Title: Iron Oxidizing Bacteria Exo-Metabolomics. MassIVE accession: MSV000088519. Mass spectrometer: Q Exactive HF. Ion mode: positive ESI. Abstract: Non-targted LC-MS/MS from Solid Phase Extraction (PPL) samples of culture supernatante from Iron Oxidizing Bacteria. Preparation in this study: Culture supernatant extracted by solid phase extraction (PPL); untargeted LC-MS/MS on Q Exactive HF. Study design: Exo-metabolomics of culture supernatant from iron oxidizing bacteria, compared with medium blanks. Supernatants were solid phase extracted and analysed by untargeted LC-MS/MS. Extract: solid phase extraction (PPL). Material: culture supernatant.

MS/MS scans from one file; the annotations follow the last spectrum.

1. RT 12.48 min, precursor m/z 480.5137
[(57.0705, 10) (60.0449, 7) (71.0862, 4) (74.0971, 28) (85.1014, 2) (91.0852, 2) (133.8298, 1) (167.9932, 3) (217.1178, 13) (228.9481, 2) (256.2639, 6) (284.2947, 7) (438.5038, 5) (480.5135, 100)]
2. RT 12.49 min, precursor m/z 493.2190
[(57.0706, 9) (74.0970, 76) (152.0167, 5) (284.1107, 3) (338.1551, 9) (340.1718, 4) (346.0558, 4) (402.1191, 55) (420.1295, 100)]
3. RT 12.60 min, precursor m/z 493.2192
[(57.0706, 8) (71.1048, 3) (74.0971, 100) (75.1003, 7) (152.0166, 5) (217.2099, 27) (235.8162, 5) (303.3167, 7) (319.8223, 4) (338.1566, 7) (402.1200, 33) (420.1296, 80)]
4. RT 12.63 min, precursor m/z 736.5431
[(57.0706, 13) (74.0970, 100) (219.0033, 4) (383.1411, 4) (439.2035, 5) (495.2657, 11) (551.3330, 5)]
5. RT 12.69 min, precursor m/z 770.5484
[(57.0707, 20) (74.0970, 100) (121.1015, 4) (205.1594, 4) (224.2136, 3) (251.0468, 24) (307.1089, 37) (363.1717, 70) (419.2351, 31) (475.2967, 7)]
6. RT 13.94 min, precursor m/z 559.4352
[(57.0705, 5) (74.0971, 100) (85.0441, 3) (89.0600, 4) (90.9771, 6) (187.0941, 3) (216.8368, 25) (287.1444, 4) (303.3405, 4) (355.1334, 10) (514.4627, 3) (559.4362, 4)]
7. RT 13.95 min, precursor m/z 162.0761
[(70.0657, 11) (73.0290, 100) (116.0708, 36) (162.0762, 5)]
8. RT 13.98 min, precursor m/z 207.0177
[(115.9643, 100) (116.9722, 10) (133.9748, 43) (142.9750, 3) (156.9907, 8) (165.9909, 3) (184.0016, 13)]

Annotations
1 (480.5137): Ion C32H66NO+, likely [M+H]+ of C32H65NO; structure open.
Assigned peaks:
  m/z 57.0705 C4H9+
  m/z 60.0449 C2H6NO+
  m/z 71.0862 C5H11+
  m/z 74.0971 C4H12N+
  m/z 85.1014 C6H13+
  m/z 256.2639 C16H34NO+
  m/z 284.2947 C18H38NO+ (loss of C14H28)
  m/z 438.5038 C30H64N+ (loss of C2H2O)
  m/z 480.5135 C32H66NO+ precursor
Possible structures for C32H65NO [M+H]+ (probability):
  N-triacontylacetamide, CCCCCCCCCCCCCCCCCCCCCCCCCCCCCCNC(C)=O (0.30)
  CCCCCCCCCCCCCCCCN(CCCCCCCCCCCCCC)C(C)=O (in silico) (0.07)
  not listed (0.63)
2 (493.2190): Not annotated.
3 (493.2192): Unassigned.
4 (736.5431): No confident match or formula.
5 (770.5484): No annotation.
6 (559.4352): Unknown.
7 (162.0761): The ion is C6H12NO4+.
Assigned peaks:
  m/z 70.0657 C4H8N+ (loss of C2H4O4)
  m/z 73.0290 C3H5O2+ (loss of C3H7NO2)
  m/z 116.0708 C5H10NO2+ (loss of CH2O2)
  m/z 162.0762 C6H12NO4+ precursor
8 (207.0177): Unknown.
